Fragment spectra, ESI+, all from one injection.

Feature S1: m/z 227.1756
(95.0496,12) "C6H7O+"
(96.0812,101) "C6H10N+"
(99.0445,10) "C5H7O2+"
(100.1125,18) "C6H14N+"
(109.0651,8) "C7H9O+"
(109.1015,10) "C8H13+"
(110.0604,8) "C6H8NO+"
(113.1076,14) "C6H13N2+"
(114.0916,14) "C6H12NO+"
(123.0805,9) "C8H11O+"
(135.0552,11)
(167.0705,12)
(209.1660,14) "C12H21N2O+ (loss of H2O)"
(227.1753,999) "precursor"
Ion formula probably C12H23N2O2+. Estimated probability 0.80. RT = 1.7 min

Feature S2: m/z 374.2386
(87.0446,303) "C4H7O2+"
(89.0602,999) "C4H9O2+"
(101.0601,367) "C5H9O2+"
(114.0930,88)
(133.0860,767)
(134.0911,64)
(145.0860,266) "C7H13O3+"
(151.0986,72)
(163.0966,99) "C7H15O4+"
(177.1123,140) "C8H17O4+"
(195.1260,83)
(241.0056,72)
(357.2119,517) "C15H33O9+ (loss of NH3)"
(358.2154,99)
C15H36NO9+; most likely C15H32O9 as [M+NH4]+. No structure assigned. Class: Glycerolipids. Estimated probability 0.99. RT = 1.7 min.
Candidates for C15H32O9 [M+NH4]+, with the chance of each: 1,3-bis[2-[2-(2-hydroxyethoxy)ethoxy]ethoxy]propan-2-ol, OCCOCCOCCOCC(O)COCCOCCOCCO: 0.10; OCCOCCOCCOCCOCC(O)COCCOCCO (in silico): 0.05; not listed: 0.85

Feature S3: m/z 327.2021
(87.0446,171) "C4H7O2+"
(89.0603,999) "C4H9O2+"
(90.0636,52)
(99.0446,72) "C5H7O2+"
(101.0602,394) "C5H9O2+"
(103.0394,450) "C4H7O3+"
(103.0758,138) "C5H11O2+"
(107.0708,59) "C4H11O3+"
(133.0861,550)
(145.0860,132) "C7H13O3+"
(163.0964,113) "C7H15O4+"
(177.1121,126) "C8H17O4+"
(265.1279,118) "C11H21O7+ (loss of C3H10O)"
(283.1750,365) "C12H27O7+ (loss of C2H4O)"
C14H31O8+; most likely C14H30O8 as [M+H]+. No structure assigned. Estimated probability 0.93. RT = 1.8 min.
Candidates for C14H30O8 [M+H]+, with the chance of each: heptaethylene glycol, OCCOCCOCCOCCOCCOCCOCCO: 0.30; COCCOCCOCC(O)COCCOCCOCCO (in silico): 0.03; not listed: 0.67

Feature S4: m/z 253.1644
(87.0446,40)
(89.0602,753) "C4H9O2+"
(90.0635,36)
(103.0757,999) "C5H11O2+"
(104.0790,68)
(133.0860,348)
(147.1016,163) "C7H15O3+"
(177.1121,45) "C8H17O4+ (loss of C3H8O2)"
(253.1647,100) "precursor"
The ion is C11H25O6+. Class: Organooxygen compounds. Estimated probability 1.00. RT = 1.8 min

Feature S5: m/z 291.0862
(123.0442,516) "C7H7O2+"
(124.0475,44)
(139.0389,999) "C7H7O3+"
(140.0423,90)
(147.0440,175) "C9H7O2+"
(161.0596,43) "C10H9O2+"
(165.0546,173) "C9H9O3+"
(179.0702,30) "C10H11O3+"
(207.0651,97) "C11H11O4+ (loss of C4H4O2)"
(291.0863,58) "precursor"
Level 2: epicatechin | C15H14O6 | [M+H]+ | Oc1cc(O)c2c(c1)OC(c1ccc(O)c(O)c1)C(O)C2 The spectrum does not separate it from 3`,4,4`,5,7-Pentahydroxyflavan (Oc1cc(O)c2c(c1)OC(c1ccc(O)c(O)c1)CC2O). RT = 1.8 min

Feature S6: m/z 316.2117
(81.0705,53) "C6H9+"
(84.0813,36)
(102.0917,999) "C5H12NO+"
(103.0949,59)
(115.0392,44) "C5H7O3+"
(123.1170,218) "C9H15+"
(128.1071,36)
(194.0574,40)
(197.0807,34)
(209.0807,30)
(316.2116,500) "precursor"
C16H30NO5+; most likely C16H29NO5 as [M+H]+. No structure assigned. Class: Fatty Acyls. Estimated probability 0.91. RT = 1.8 min.
Candidates for C16H29NO5 [M+H]+, with the chance of each: COC(=O)CCC(=O)OCCN1C(C)(C)CC(O)CC1(C)C: 0.11; CC1(C)CC(OC(=O)CCCC(=O)O)CC(C)(C)N1CCO (in silico): 0.03; COC(=O)CCC(=O)OC1CC(C)(C)N(CCO)C(C)(C)C1 (in silico): 0.03; not listed: 0.83

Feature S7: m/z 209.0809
(89.0602,144) "C4H9O2+"
(95.0496,234) "C6H7O+"
(99.0445,549) "C5H7O2+"
(103.0757,213)
(109.0651,210) "C7H9O+"
(117.0913,350)
(135.0805,194) "C9H11O+ (loss of C2H2O3)"
(166.0624,200) "C9H10O3+•"
(169.1223,178)
(178.0624,565) "C10H10O3+•"
(179.0338,217) "C9H7O4+ (loss of C2H6)"
(181.0860,168) "C10H13O3+ (loss of CO)"
(194.0573,999) "C10H10O4+•"
(209.0805,377) "precursor"
The ion is C11H13O4+. Estimated probability 0.99. RT = 1.8 min

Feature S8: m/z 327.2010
(87.0446,30)
(89.0602,999) "C4H9O2+"
(90.0635,56)
(133.0860,567)
(134.0893,45)
(177.1121,113) "C8H17O4+"
(327.2012,83) "precursor"
The ion is C14H31O8+. Estimated probability 1.00. RT = 1.8 min

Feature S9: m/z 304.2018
(81.0705,86) "C6H9+"
(123.0442,72) "C7H7O2+"
(123.1170,579) "C9H15+"
(124.1204,68)
(137.0613,55)
(148.0393,671) "C8H6NO2+"
(149.0429,60)
(155.0340,103)
(165.0661,63) "C8H9N2O2+"
(185.1172,59)
(231.1127,907) "C13H15N2O2+ (loss of C4H11N)"
(232.1162,167)
(287.1797,117)
(304.2018,999) "precursor"
C17H26N3O2+; most likely C17H25N3O2 as [M+H]+. No structure assigned. Estimated probability 0.91. RT = 1.8 min.
Candidates for C17H25N3O2 [M+H]+, with the chance of each: CC1(C)CC(NC(=O)c2cccc(C(N)=O)c2)CC(C)(C)N1: 0.15; CC1(C)CC(NC(=O)c2ccc(C(N)=O)cc2)CC(C)(C)N1 (in silico): 0.13; not listed: 0.72

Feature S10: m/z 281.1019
(81.0341,815) "C5H5O+"
(89.0602,238) "C4H9O2+"
(131.0703,169) "C6H11O3+"
(153.0670,182)
(191.0701,234) "C11H11O3+ (loss of C3H6O3)"
(204.0780,262) "C12H12O3+•"
(209.0808,193) "C11H13O4+ (loss of C3H4O2)"
(219.0651,159) "C12H11O4+ (loss of C2H6O2)"
(220.0727,225) "C12H12O4+•"
(221.0806,609) "C12H13O4+ (loss of C2H4O2)"
(235.0960,274) "C13H15O4+ (loss of CH2O2)"
(263.0911,999) "C14H15O5+ (loss of H2O)"
(264.0948,183)
(281.1012,223) "precursor"
The ion is C14H17O6+. Estimated probability 0.99. RT = 1.8 min

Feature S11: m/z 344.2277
(89.0603,999) "C4H9O2+ (piece *CCOCCO)"
(90.0635,53)
(133.0860,752)
(134.0894,60)
(177.1121,177) "C8H17O4+ (piece *CCOCCOCCOCCO)"
(221.1384,34)
(239.1485,36)
(283.1750,36)
(327.2010,388) "C14H31O8+ (loss of NH3)"
(328.2043,81)
C14H30O8, seen as [M+NH4]+; assigned to heptaethylene glycol, OCCOCCOCCOCCOCCOCCOCCO. Estimated probability 0.96. RT = 1.9 min.
Candidates for C14H30O8 [M+NH4]+, with the chance of each: heptaethylene glycol, OCCOCCOCCOCCOCCOCCOCCO: 0.96; not listed: 0.04

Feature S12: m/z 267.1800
(75.0447,624) "C3H7O2+"
(85.0653,64) "C5H9O+"
(91.0395,68) "C3H7O3+"
(97.0652,285) "C6H9O+"
(99.0809,251) "C6H11O+"
(113.0600,337) "C6H9O2+"
(115.0756,999) "C6H11O2+"
(116.0789,73)
(133.0860,678)
(134.0893,54)
(173.1172,284) "C9H17O3+ (loss of C3H10O3)"
(191.1277,255) "C9H19O4+ (loss of C3H8O2)"
(209.1383,54) "C9H21O5+ (loss of C3H6O)"
(267.1801,136) "precursor"
The ion is C12H27O6+. Estimated probability 1.00. RT = 1.9 min

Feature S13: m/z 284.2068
(75.0447,583) "C3H7O2+"
(91.0395,90) "C3H7O3+"
(97.0653,251) "C6H9O+"
(99.0809,298) "C6H11O+"
(113.0600,344) "C6H9O2+"
(115.0757,999) "C6H11O2+"
(133.0860,983)
(153.0672,855)
(162.0726,89)
(173.1173,420) "C9H17O3+"
(191.1277,590) "C9H19O4+ (loss of C3H11NO2)"
(209.1382,115) "C9H21O5+ (loss of C3H9NO)"
(267.1801,967) "C12H27O6+ (loss of NH3)"
(268.1834,163)
C12H30NO6+; most likely C12H26O6 as [M+NH4]+. No structure assigned. Estimated probability 0.98. RT = 1.9 min.
Candidates for C12H26O6 [M+NH4]+, with the chance of each: 3-[2,3-bis(3-hydroxypropoxy)propoxy]propan-1-ol, OCCCOCC(COCCCO)OCCCO: 0.23; 1-[2,3-bis(2-hydroxypropoxy)propoxy]propan-2-ol, CC(O)COCC(COCC(C)O)OCC(C)O: 0.10; not listed: 0.67

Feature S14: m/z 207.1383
(85.0290,611) "C4H5O2+"
(95.0860,558) "C7H11+"
(105.0702,268) "C8H9+"
(107.0859,306) "C8H11+"
(119.0858,361) "C9H11+ (loss of C4H8O2)"
(121.1014,261) "C9H13+ (loss of C4H6O2)"
(123.0807,434) "C8H11O+ (loss of C5H8O)"
(123.1170,578) "C9H15+ (loss of C4H4O2)"
(147.0805,227) "C10H11O+ (loss of C3H8O)"
(147.1168,370) "C11H15+ (loss of C2H4O2)"
(149.0961,948) "C10H13O+ (loss of C3H6O)"
(189.1276,271) "C13H17O+ (loss of H2O)"
(191.0339,465)
(207.1380,999) "precursor"
The ion is C13H19O2+. Estimated probability 0.99. RT = 2.0 min

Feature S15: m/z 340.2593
(96.0812,202) "C6H10N+"
(113.1076,96) "C6H13N2+"
(114.0916,242) "C6H12NO+"
(209.1648,520) "C12H21N2O+"
(210.1680,80)
(226.1912,69) "C12H24N3O+"
(227.1752,238) "C12H23N2O2+"
(228.1786,39)
(322.2487,999) "C18H32N3O2+ (loss of H2O)"
(323.2519,248)
(340.2593,931) "precursor"
The ion is C18H34N3O3+. Estimated probability 0.99. RT = 2.0 min

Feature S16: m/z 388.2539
(87.0446,34)
(89.0603,999) "C4H9O2+ (piece *CCOCCO)"
(90.0635,51)
(133.0860,691)
(134.0893,57)
(177.1121,231) "C8H17O4+ (piece *CCOCCOCCOCCO)"
(283.1748,34)
(327.2015,31)
(371.2273,287) "C16H35O9+ (loss of NH3)"
(372.2308,68)
C16H34O9, seen as [M+NH4]+; assigned to Octaethylene glycol, OCCOCCOCCOCCOCCOCCOCCOCCO. Estimated probability 0.90. RT = 2.1 min.
Candidates for C16H34O9 [M+NH4]+, with the chance of each: Octaethylene glycol, OCCOCCOCCOCCOCCOCCOCCOCCO: 0.90; not listed: 0.10

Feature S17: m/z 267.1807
(75.0447,988) "C3H7O2+"
(89.0602,175) "C4H9O2+"
(91.0394,104) "C3H7O3+"
(97.0653,230) "C6H9O+"
(99.0445,142) "C5H7O2+"
(99.0809,261) "C6H11O+"
(113.0600,226) "C6H9O2+"
(115.0756,562) "C6H11O2+"
(117.0913,111) "C6H13O2+"
(133.0860,999)
(173.1172,201) "C9H17O3+ (loss of C3H10O3)"
(191.1275,178) "C9H19O4+ (loss of C3H8O2)"
(209.1172,109)
(267.1803,157) "precursor"
C12H27O6+; most likely C12H26O6 as [M+H]+. No structure assigned. Estimated probability 0.96. RT = 2.1 min.
Candidates for C12H26O6 [M+H]+, with the chance of each: 1-[2,3-bis(2-hydroxypropoxy)propoxy]propan-2-ol, CC(O)COCC(COCC(C)O)OCC(C)O: 0.17; CC(O)COCC(O)COCC(C)OCC(C)O (in silico): 0.07; 3-[2,3-bis(3-hydroxypropoxy)propoxy]propan-1-ol, OCCCOCC(COCCCO)OCCCO: 0.04; 2-[2,3-bis(2-hydroxypropoxy)propoxy]propan-1-ol, CC(O)COCC(COC(C)CO)OCC(C)O: 0.04; not listed: 0.68

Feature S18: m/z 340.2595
(87.0446,45) "C4H7O2+"
(89.0602,129)
(96.0812,227) "C6H10N+"
(113.1076,99) "C6H13N2+"
(114.0916,245) "C6H12NO+"
(133.0860,71)
(209.1648,514) "C12H21N2O+"
(210.1680,78)
(226.1914,66) "C12H24N3O+"
(227.1752,219) "C12H23N2O2+"
(228.1787,36)
(322.2487,999) "C18H32N3O2+ (loss of H2O)"
(323.2519,261)
(340.2593,971) "precursor"
The ion is C18H34N3O3+. Estimated probability 1.00. RT = 2.1 min

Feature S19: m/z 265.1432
(95.0496,132) "C6H7O+"
(99.0445,170) "C5H7O2+"
(105.0702,139) "C8H9+"
(111.0443,370) "C6H7O2+"
(119.0857,135) "C9H11+"
(145.1011,145) "C11H13+"
(147.0804,227) "C10H11O+"
(159.0804,173) "C11H11O+"
(159.1167,171) "C12H15+"
(175.0753,305) "C11H11O2+ (loss of C4H10O2)"
(187.1116,176) "C13H15O+ (loss of C2H6O3)"
(193.0859,494) "C11H13O3+ (loss of C4H8O)"
(247.1327,136) "C15H19O3+ (loss of H2O)"
(265.1431,999) "precursor"
The ion is C15H21O4+. Estimated probability 1.00. RT = 2.1 min

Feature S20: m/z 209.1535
(93.0704,421) "C7H9+"
(99.0445,824) "C5H7O2+"
(99.0809,294) "C6H11O+"
(107.0858,349) "C8H11+"
(109.0651,311) "C7H9O+"
(109.1015,367) "C8H13+"
(119.0857,325) "C9H11+ (loss of C4H10O2)"
(123.0806,999) "C8H11O+ (loss of C5H10O)"
(125.0962,355) "C8H13O+ (loss of C5H8O)"
(133.1012,650)
(151.1118,697) "C10H15O+ (loss of C3H6O)"
(153.0909,526) "C9H13O2+ (loss of C4H8)"
(167.0703,342)
(209.1535,384) "precursor"
Precursor ion composition C13H21O2+; no structure assigned. RT = 2.3 min

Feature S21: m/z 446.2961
(85.0291,58) "C4H5O2+"
(87.0446,139) "C4H7O2+"
(89.0603,999) "C4H9O2+"
(99.0446,64) "C5H7O2+"
(101.0601,221) "C5H9O2+"
(103.0759,96) "C5H11O2+"
(115.0757,60) "C6H11O2+"
(133.0860,738)
(134.0893,60)
(145.0859,176) "C7H13O3+"
(147.1016,86) "C7H15O3+"
(177.1122,153) "C8H17O4+"
(207.1221,54) "C9H19O5+"
(429.2691,142) "C19H41O10+ (loss of NH3)"
C19H44NO10+; most likely C19H40O10 as [M+NH4]+. No structure assigned. Estimated probability 0.96. RT = 2.3 min.
Candidates for C19H40O10 [M+NH4]+, with the chance of each: nonaethylene glycol monomethyl ether, COCCOCCOCCOCCOCCOCCOCCOCCOCCO: 0.24; CC(O)COCCOCCOCCOCCOCCOCCOCCOCCO: 0.06; not listed: 0.70

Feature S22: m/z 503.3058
(87.0446,89) "C4H7O2+"
(89.0603,999) "C4H9O2+ (piece *CCOCCO)"
(90.0636,52)
(133.0861,579)
(134.0894,45)
(177.1122,132) "C8H17O4+ (piece *CCOCCOCCOCCO)"
C22H46O12, seen as [M+H]+. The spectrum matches undecaethylene glycol, OCCOCCOCCOCCOCCOCCOCCOCCOCCOCCOCCO (MSI level 2). RT = 2.3 min

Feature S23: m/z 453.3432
(96.0812,140) "C6H10N+"
(113.1076,75) "C6H13N2+"
(114.0916,399) "C6H12NO+"
(209.1647,432) "C12H21N2O+"
(210.1681,61)
(226.1912,131) "C12H24N3O+"
(227.1752,62) "C12H23N2O2+"
(228.1592,120) "C12H22NO3+"
(322.2484,417) "C18H32N3O2+"
(323.2521,104)
(340.2575,55)
(435.3326,672) "C24H43N4O3+ (loss of H2O)"
(436.3358,249)
(453.3432,999) "precursor"
The ion is C24H45N4O4+. Estimated probability 0.99. RT = 2.4 min

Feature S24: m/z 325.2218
(75.0447,827) "C3H7O2+"
(91.0395,87) "C3H7O3+"
(97.0653,255) "C6H9O+"
(99.0809,299) "C6H11O+"
(113.0600,363) "C6H9O2+"
(115.0756,999) "C6H11O2+"
(116.0788,74)
(117.0913,152) "C6H13O2+"
(133.0860,975)
(134.0893,77)
(173.1172,421) "C9H17O3+"
(191.1277,426) "C9H19O4+"
(249.1693,79) "C12H25O5+ (loss of C3H8O2)"
(325.2217,229) "precursor"
The ion is C15H33O7+. Estimated probability 0.98. RT = 2.4 min

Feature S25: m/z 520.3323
(87.0446,85) "C4H7O2+"
(89.0603,999) "C4H9O2+ (piece *CCOCCO)"
(90.0635,52)
(131.0704,30) "C6H11O3+"
(133.0860,697)
(134.0893,50)
(177.1122,206) "C8H17O4+ (piece *CCOCCOCCOCCO)"
(221.1382,37) "C10H21O5+ (piece *CCOCCOCCOCCOCCO)"
(503.3061,122) "C22H47O12+ (loss of NH3)"
(504.3088,38)
C22H46O12, seen as [M+NH4]+. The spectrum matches undecaethylene glycol, OCCOCCOCCOCCOCCOCCOCCOCCOCCOCCOCCO (MSI level 2). RT = 2.4 min

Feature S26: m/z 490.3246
(87.0446,139) "C4H7O2+"
(89.0603,999) "C4H9O2+"
(99.0445,101) "C5H7O2+"
(101.0602,261) "C5H9O2+"
(103.0757,98) "C5H11O2+"
(133.0861,727)
(145.0860,231) "C7H13O3+"
(147.1015,92) "C7H15O3+"
(177.1121,140) "C8H17O4+"
(181.0496,68) "C9H9O4+"
(189.1124,55) "C9H17O4+"
(216.1229,148) "C10H18NO4+"
(246.1487,75) "C15H20NO2+"
(473.2960,137) "C21H45O11+ (loss of NH3)"
C21H48NO11+; most likely C21H44O11 as [M+NH4]+. No structure assigned. Estimated probability 0.97. RT = 2.4 min.
Candidates for C21H44O11 [M+NH4]+, with the chance of each: COCCOCCOCCOCCOCCOCCOCCOCCOCCOCCO: 0.09; CC(O)COCCOCCOCCOCCOCCOCCOCCOCCOCCO: 0.04; not listed: 0.87

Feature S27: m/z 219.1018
(129.0700,115) "C10H9+ (loss of C3H6O3)"
(131.0856,202) "C10H11+ (loss of C3H4O3)"
(141.0699,107) "C11H9+ (loss of C2H6O3)"
(157.0648,125) "C11H9O+ (loss of C2H6O2)"
(159.0805,237) "C11H11O+ (loss of C2H4O2)"
(169.0646,104) "C12H9O+ (loss of CH6O2)"
(174.0676,312) "C11H10O2+•"
(175.0743,102)
(186.0676,75)
(189.0910,803) "C12H13O2+ (loss of CH2O)"
(190.0946,135)
(191.1071,76) "C12H15O2+ (loss of CO)"
(201.0913,344) "C13H13O2+ (loss of H2O)"
(219.1016,999) "precursor"
The ion is C13H15O3+. Estimated probability 1.00. RT = 2.5 min

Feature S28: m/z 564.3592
(87.0446,128) "C4H7O2+"
(89.0602,999) "C4H9O2+ (piece *CCOCCO)"
(90.0634,53)
(131.0703,46) "C6H11O3+"
(133.0860,733)
(134.0894,52)
(177.1121,214) "C8H17O4+ (piece *CCOCCOCCOCCO)"
(181.0493,32)
(221.1382,40) "C10H21O5+ (piece *CCOCCOCCOCCOCCO)"
(547.3322,77) "C24H51O13+ (loss of NH3)"
(548.3346,35)
C24H50O13, seen as [M+NH4]+. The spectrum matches dodecaethylene glycol, OCCOCCOCCOCCOCCOCCOCCOCCOCCOCCOCCOCCO (MSI level 2). RT = 2.5 min

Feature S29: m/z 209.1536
(93.0704,250) "C7H9+"
(99.0445,336) "C5H7O2+"
(107.0859,386) "C8H11+"
(109.0651,288) "C7H9O+"
(109.1015,341) "C8H13+"
(121.1014,325) "C9H13+ (loss of C4H8O2)"
(123.0806,697) "C8H11O+ (loss of C5H10O)"
(133.1012,999)
(135.0805,346) "C9H11O+ (loss of C4H10O)"
(137.0961,628) "C9H13O+ (loss of C4H8O)"
(149.1325,274) "C11H17+ (loss of C2H4O2)"
(151.1117,762) "C10H15O+ (loss of C3H6O)"
(191.1430,235) "C13H19O+ (loss of H2O)"
(209.1533,436) "precursor"
The ion is C13H21O2+. Estimated probability 1.00. RT = 2.5 min

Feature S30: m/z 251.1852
(99.0809,83) "C6H11O+"
(115.0757,62) "C6H11O2+"
(117.0913,999) "C6H13O2+"
(118.0946,83)
(175.1329,148) "C9H19O3+ (loss of C3H8O2)"
(251.1850,202) "precursor"
C12H27O5+; most likely C12H26O5 as [M+H]+. No structure assigned. Class: Organooxygen compounds. Estimated probability 0.97. RT = 2.5 min.
Candidates for C12H26O5 [M+H]+, with the chance of each: CC(O)COCC(C)OC(C)COCC(C)O: 0.29; Tetrapropylene glycol, CC(O)COC(C)COC(C)COC(C)CO: 0.18; CC(O)COC(C)COCC(C)OCC(C)O: 0.17; 1-[2-[2-(2-hydroxypropoxy)propoxy]propoxy]propan-2-ol, CC(O)COCC(C)OCC(C)OCC(C)O: 0.09; 3-[3-[3-(3-hydroxypropoxy)propoxy]propoxy]propan-1-ol, OCCCOCCCOCCCOCCCO: 0.09; not listed: 0.18

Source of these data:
Listed for the study as a whole: Homo sapiens, environmental samples
Acquired on: Orbitrap (Q-Exactive)
Study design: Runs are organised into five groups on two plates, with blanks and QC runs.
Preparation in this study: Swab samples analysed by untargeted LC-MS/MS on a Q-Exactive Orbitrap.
Sample: material: swab
